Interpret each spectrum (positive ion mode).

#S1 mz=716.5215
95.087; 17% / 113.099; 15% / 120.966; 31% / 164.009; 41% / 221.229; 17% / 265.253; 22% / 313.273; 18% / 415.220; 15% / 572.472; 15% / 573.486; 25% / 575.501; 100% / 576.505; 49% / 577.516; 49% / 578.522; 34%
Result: Level 3: PE 34:2 | C39H74NO8P | [M+H]+. Only the total of carbons and double bonds is known. tR 10.5 min.
Fragment ions: 164.009 = C4H7NO4P+; 265.253 = C18H33O+; 313.273 = C19H37O3+; 415.220 = C21H36O6P+; 573.486 = C37H65O4+ (loss of C2H10NO4P); 575.501 = C37H67O4+ (loss of C2H8NO4P); 577.516 = C37H69O4+ (loss of C2H6NO4P)

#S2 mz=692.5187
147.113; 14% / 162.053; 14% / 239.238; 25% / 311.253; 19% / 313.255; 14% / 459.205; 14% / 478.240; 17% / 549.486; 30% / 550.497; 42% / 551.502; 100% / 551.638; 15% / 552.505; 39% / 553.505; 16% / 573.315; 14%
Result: Fragments are those of a phosphatidylethanolamine. Mass fits PE 32:0, C37H74NO8P, as [M+H]+. tR 7.7 min.
Fragment ions: 239.238 = C16H31O+; 549.486 = C35H65O4+ (loss of C2H10NO4P); 550.497 = C31H69NO4P+ (loss of C6H6O4); 551.502 = C35H67O4+ (loss of C2H8NO4P)

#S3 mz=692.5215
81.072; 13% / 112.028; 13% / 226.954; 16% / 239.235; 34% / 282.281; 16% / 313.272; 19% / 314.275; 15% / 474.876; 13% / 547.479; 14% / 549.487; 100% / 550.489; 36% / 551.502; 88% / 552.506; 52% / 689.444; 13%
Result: Lipid: PE 32:0 (C37H74NO8P, [M+H]+). Only the total of carbons and double bonds is known. tR 8.2 min.
Fragment ions: 239.235 = C16H31O+; 313.272 = C19H37O3+; 549.487 = C35H65O4+ (loss of C2H10NO4P); 551.502 = C35H67O4+ (loss of C2H8NO4P)

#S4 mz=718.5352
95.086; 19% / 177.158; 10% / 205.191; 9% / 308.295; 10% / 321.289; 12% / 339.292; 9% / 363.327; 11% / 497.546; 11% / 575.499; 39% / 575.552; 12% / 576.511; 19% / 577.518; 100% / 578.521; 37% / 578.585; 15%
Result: Level 3: PE 34:1 | C39H76NO8P | [M+H]+. Only the total of carbons and double bonds is known. tR 7.1 min.
Fragment ions: 95.086 = C7H11+; 308.295 = C20H38NO+; 363.327 = C24H43O2+; 575.499 = C37H67O4+ (loss of C2H10NO4P); 576.511 = C33H71NO4P+ (loss of C6H6O4); 577.518 = C37H69O4+ (loss of C2H8NO4P); 578.585 = C38H76NO2+ (loss of CHO6P)

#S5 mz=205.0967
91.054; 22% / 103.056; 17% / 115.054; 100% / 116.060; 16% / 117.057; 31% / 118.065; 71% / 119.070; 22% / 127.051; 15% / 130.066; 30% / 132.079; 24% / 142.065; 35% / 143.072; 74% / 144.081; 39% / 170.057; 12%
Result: [M+H]+ of Tryptophan (C11H12N2O2); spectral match. NC(Cc1c[nH]c2ccccc12)C(=O)O Isomers are not excluded. Class: Organoheterocyclic compounds / Indoles and derivatives. tR 0.9 min.
Fragment ions: 91.054 = C7H7+ (loss of C4H6N2O2); 115.054 = C9H7+ (loss of C2H6N2O2); 118.065 = C8H8N+ (piece *c1c[nH]c2ccccc12); 132.079 = C9H10N+ (piece *Cc1c[nH]c2ccccc12); 142.065 = C10H8N+ (loss of CH5NO2); 144.081 = C10H10N+ (loss of CH3NO2)

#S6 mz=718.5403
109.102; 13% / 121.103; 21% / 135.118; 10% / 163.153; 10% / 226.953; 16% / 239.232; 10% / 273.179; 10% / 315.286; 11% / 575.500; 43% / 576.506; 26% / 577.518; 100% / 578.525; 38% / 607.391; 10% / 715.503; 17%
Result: Fragments are those of a phosphatidylethanolamine. Mass fits PE 34:1, C39H76NO8P, as [M+H]+. Only the total of carbons and double bonds is known. tR 13.1 min.
Fragment ions: 109.102 = C8H13+; 135.118 = C10H15+; 575.500 = C37H67O4+ (loss of C2H10NO4P); 576.506 = C33H71NO4P+ (loss of C6H6O4); 577.518 = C37H69O4+ (loss of C2H8NO4P); 578.525 = C33H73NO4P+ (loss of C6H4O4)

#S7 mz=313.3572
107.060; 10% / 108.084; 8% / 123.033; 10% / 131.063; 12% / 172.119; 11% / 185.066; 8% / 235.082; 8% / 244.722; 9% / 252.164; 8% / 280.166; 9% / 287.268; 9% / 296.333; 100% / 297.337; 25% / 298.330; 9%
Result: The ion is C20H45N2+. Class: Organonitrogen compounds. (p = 0.90). tR 13.3 min.
Fragment ions: 296.333 = C20H42N+ (loss of NH3)

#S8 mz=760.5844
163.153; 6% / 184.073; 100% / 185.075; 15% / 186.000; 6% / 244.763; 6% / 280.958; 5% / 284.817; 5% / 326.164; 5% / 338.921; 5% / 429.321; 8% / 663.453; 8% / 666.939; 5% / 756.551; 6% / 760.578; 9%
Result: Level 3: PC 34:1 | C42H82NO8P | [M+H]+. tR 9.3 min.
Fragment ions: 184.073 = C5H15NO4P+; 760.578 = precursor

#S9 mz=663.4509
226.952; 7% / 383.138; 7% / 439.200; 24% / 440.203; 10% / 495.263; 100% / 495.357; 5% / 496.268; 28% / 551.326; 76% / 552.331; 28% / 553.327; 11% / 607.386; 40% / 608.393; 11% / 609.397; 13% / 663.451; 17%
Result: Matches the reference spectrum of Tris(2,4-di-tert-butylphenyl)phosphate. Formula C42H63O4P, ion [M+H]+, structure CC(C)(C)c1ccc(OP(=O)(Oc2ccc(C(C)(C)C)cc2C(C)(C)C)Oc2ccc(C(C)(C)C)cc2C(C)(C)C)c(C(C)(C)C)c1. (Organic phosphoric acids and derivatives). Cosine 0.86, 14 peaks. tR 13.1 min.
Fragment ions: 383.138 = C22H24O4P+; 439.200 = C26H32O4P+; 495.263 = C30H40O4P+ (loss of C12H24); 551.326 = C34H48O4P+ (loss of C8H16); 663.451 = precursor

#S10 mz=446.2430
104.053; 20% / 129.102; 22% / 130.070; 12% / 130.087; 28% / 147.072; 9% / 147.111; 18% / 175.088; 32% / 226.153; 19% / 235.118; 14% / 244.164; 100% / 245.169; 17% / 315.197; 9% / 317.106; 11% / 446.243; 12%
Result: C19H36N5O5S+; most likely C19H35N5O5S as [M+H]+. No structure assigned. Class: Polypeptides. (p = 0.92). tR 0.5 min.
Ranked candidates for C19H35N5O5S [M+H]+: CSCCC(N)C(=O)NC(C)C(=O)N1CCCC1C(=O)NC(CCCCN)C(=O)O (in silico): 0.21; not listed: 0.79
Fragment ions: 104.053 = C4H10NS+; 129.102 = C6H13N2O+; 226.153 = C11H20N3O2+; 235.118 = C11H15N4O2+; 244.164 = C11H22N3O3+; 446.243 = precursor

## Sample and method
Source given for the study: Homo sapiens
Acquired on: maXis
Preparation in this study: Isolates grown on Todd Hewitt agar plates, extracted and analyzed by LC-MS on a maXis qTOF.
Material: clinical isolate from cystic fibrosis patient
Medium: Todd Hewitt agar
Dataset: CF Strains Todd Hewitt Agar
MassIVE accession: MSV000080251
